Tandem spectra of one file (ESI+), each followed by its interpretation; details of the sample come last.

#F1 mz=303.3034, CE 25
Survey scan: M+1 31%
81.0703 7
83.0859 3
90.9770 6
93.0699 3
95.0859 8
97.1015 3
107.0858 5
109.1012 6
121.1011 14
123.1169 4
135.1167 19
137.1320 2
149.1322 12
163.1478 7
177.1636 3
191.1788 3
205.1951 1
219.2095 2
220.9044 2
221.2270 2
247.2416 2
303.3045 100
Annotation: Ion formula C22H39+; adduct and structure open. May be an in-source fragment. Elutes at 6.1 min.
Assigned peaks: 81.0703 C6H9+ | 83.0859 C6H11+ | 93.0699 C7H9+ | 95.0859 C7H11+ | 97.1015 C7H13+ | 107.0858 C8H11+ | 109.1012 C8H13+ | 121.1011 C9H13+ | 123.1169 C9H15+ | 135.1167 C10H15+ | 137.1320 C10H17+ | 149.1322 C11H17+ | 163.1478 C12H19+ | 177.1636 C13H21+ | 191.1788 C14H23+ | 205.1951 C15H25+ | 221.2270 C16H29+ | 247.2416 C18H31+ | 303.3045 precursor

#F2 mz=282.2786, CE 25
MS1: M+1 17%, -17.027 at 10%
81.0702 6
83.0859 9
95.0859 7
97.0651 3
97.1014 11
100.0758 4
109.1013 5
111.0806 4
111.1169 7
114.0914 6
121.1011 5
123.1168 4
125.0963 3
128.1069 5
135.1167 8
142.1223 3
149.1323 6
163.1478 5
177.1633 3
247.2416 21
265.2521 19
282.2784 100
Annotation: Ion formula C18H36NO+; adduct and structure open. May be an in-source fragment. Elutes at 6.1 min.
Assigned peaks: 81.0702 C6H9+ | 83.0859 C6H11+ | 95.0859 C7H11+ | 97.0651 C6H9O+ | 97.1014 C7H13+ | 100.0758 C5H10NO+ | 109.1013 C8H13+ | 111.0806 C7H11O+ | 111.1169 C8H15+ | 114.0914 C6H12NO+ | 121.1011 C9H13+ | 123.1168 C9H15+ | 125.0963 C8H13O+ | 128.1069 C7H14NO+ | 135.1167 C10H15+ | 142.1223 C8H16NO+ | 149.1323 C11H17+ | 247.2416 C18H31+ | 265.2521 C18H33O+ | 282.2784 precursor

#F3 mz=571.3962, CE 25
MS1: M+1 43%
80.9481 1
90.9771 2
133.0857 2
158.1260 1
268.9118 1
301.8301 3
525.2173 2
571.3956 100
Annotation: Not annotated. Elutes at 6.1 min.

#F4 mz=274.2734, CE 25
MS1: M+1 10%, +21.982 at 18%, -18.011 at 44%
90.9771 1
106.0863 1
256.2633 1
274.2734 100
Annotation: Ion formula C16H36NO2+; adduct and structure open. Elutes at 6.2 min.
Possible structures (probability): Palmitic acid, CCCCCCCCCCCCCCCC(=O)O as [M+NH4]+ 0.30 | Lauryldiethanolamine, CCCCCCCCCCCCN(CCO)CCO as [M+H]+ 0.05 | not listed 0.65
Assigned peaks: 106.0863 C4H12NO2+ | 256.2633 C16H34NO+ | 274.2734 precursor

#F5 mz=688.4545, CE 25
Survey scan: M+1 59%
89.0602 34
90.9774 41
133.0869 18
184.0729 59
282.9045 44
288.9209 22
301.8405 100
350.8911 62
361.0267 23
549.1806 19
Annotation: No confident match or formula. Elutes at 6.2 min.

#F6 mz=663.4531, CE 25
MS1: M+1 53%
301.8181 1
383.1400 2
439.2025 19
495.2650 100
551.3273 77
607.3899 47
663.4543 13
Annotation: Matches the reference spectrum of Tris(2,4-di-tert-butylphenyl)phosphate. Formula C42H63O4P, ion [M+H]+, structure CC(C)(C)c1ccc(OP(=O)(Oc2ccc(C(C)(C)C)cc2C(C)(C)C)Oc2ccc(C(C)(C)C)cc2C(C)(C)C)c(C(C)(C)C)c1. Elutes at 6.2 min.
Assigned peaks: 383.1400 C22H24O4P+ | 439.2025 C26H32O4P+ | 495.2650 C30H40O4P+ | 551.3273 C34H48O4P+ | 607.3899 C38H56O4P+ | 663.4543 precursor

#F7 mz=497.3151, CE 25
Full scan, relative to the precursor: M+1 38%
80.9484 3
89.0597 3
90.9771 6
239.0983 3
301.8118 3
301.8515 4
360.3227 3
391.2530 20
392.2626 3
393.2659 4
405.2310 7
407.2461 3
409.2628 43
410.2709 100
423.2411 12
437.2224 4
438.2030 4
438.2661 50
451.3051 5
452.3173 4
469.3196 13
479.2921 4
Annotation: No confident match or formula. Elutes at 6.2 min.

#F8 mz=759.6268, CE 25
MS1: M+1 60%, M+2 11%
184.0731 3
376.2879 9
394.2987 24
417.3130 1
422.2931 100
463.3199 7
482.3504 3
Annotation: Not annotated. Elutes at 6.2 min.

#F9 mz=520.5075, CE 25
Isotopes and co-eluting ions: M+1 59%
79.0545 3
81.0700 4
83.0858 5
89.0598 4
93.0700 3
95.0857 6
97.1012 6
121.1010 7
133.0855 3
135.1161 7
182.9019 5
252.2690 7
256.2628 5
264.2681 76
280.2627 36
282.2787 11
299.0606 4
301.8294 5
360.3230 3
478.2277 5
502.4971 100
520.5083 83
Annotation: Fragments are those of a ceramide. Mass fits Cer 18:1;O2/16:0, C34H67NO3, as [M+H-H2O]+. Elutes at 6.2 min.
Assigned peaks: 81.0700 C6H9+ | 83.0858 C6H11+ | 95.0857 C7H11+ | 97.1012 C7H13+ | 121.1010 C9H13+ | 135.1161 C10H15+ | 252.2690 C17H34N+ | 256.2628 C16H34NO+ | 264.2681 C18H34N+ | 282.2787 C18H36NO+ | 502.4971 C34H64NO+ | 520.5083 precursor

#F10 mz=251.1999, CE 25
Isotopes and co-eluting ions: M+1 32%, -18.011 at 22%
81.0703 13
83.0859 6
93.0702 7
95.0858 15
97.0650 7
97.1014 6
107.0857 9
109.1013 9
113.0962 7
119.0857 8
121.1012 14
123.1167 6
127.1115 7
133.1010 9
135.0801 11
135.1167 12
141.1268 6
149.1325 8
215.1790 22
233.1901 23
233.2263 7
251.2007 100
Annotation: Ion formula C16H27O2+; adduct and structure open. Elutes at 6.2 min.
Assigned peaks: 81.0703 C6H9+ | 83.0859 C6H11+ | 93.0702 C7H9+ | 95.0858 C7H11+ | 97.0650 C6H9O+ | 97.1014 C7H13+ | 107.0857 C8H11+ | 109.1013 C8H13+ | 113.0962 C7H13O+ | 119.0857 C9H11+ | 121.1012 C9H13+ | 123.1167 C9H15+ | 127.1115 C8H15O+ | 133.1010 C10H13+ | 135.0801 C9H11O+ | 135.1167 C10H15+ | 141.1268 C9H17O+ | 149.1325 C11H17+ | 215.1790 C16H23+ | 233.1901 C16H25O+ | 251.2007 precursor

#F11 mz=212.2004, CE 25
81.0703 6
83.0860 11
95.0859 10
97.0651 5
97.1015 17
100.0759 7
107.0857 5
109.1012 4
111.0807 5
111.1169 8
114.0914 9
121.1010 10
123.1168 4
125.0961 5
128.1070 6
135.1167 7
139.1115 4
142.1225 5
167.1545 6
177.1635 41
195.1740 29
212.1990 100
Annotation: Not annotated. Elutes at 6.2 min.

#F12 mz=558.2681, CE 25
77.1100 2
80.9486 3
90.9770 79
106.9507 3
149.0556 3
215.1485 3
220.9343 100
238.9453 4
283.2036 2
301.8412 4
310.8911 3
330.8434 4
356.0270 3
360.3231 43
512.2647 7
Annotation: No annotation. Elutes at 6.2 min.

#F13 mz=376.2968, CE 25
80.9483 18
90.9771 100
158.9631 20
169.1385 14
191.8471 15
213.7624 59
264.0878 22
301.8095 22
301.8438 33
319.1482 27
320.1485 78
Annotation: No annotation. Elutes at 6.2 min.

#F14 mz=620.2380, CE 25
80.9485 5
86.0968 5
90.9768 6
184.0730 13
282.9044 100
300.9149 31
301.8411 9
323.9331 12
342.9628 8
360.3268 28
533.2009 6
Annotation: No confident match or formula. Elutes at 6.2 min.

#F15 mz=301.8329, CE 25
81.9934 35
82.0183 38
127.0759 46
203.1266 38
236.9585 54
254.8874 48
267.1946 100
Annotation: Unknown. Elutes at 6.2 min.

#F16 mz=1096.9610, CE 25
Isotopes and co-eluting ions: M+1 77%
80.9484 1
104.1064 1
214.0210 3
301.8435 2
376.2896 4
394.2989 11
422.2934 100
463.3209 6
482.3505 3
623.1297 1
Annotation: Not annotated. Elutes at 6.2 min.

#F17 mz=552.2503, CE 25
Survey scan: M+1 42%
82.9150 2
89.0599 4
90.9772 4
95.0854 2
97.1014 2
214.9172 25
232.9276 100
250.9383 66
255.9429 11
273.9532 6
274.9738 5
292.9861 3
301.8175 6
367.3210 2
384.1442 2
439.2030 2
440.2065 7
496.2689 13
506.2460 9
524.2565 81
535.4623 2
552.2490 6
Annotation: Unknown. Elutes at 6.2 min.

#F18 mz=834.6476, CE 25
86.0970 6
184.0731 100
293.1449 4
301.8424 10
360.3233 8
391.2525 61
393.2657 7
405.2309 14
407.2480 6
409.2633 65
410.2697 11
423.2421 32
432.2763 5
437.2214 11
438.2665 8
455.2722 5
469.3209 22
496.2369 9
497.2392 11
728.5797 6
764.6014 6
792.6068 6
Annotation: No confident match or formula. Elutes at 6.2 min.

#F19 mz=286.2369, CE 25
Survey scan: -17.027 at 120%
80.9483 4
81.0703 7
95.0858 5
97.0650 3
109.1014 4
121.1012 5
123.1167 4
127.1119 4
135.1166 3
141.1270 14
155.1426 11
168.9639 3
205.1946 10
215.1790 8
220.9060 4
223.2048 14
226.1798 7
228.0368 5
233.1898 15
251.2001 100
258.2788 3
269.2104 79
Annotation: Ion C16H32NO3+, likely [M+NH4]+ of C16H28O3; structure open. Elutes at 6.3 min.
Assigned peaks: 81.0703 C6H9+ | 95.0858 C7H11+ | 121.1012 C9H13+ | 123.1167 C9H15+ | 127.1119 C8H15O+ | 141.1270 C9H17O+ | 155.1426 C10H19O+ | 205.1946 C15H25+ | 215.1790 C16H23+ | 223.2048 C15H27O+ | 226.1798 C13H24NO2+ | 233.1898 C16H25O+ | 251.2001 C16H27O2+ | 269.2104 C16H29O3+

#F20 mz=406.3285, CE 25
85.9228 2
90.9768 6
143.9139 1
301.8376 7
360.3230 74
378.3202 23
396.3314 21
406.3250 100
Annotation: No annotation. Elutes at 6.3 min.

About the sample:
Sample origin: Homo sapiens
Acquired on: ABI Sciex 6600 TripleTOF
Run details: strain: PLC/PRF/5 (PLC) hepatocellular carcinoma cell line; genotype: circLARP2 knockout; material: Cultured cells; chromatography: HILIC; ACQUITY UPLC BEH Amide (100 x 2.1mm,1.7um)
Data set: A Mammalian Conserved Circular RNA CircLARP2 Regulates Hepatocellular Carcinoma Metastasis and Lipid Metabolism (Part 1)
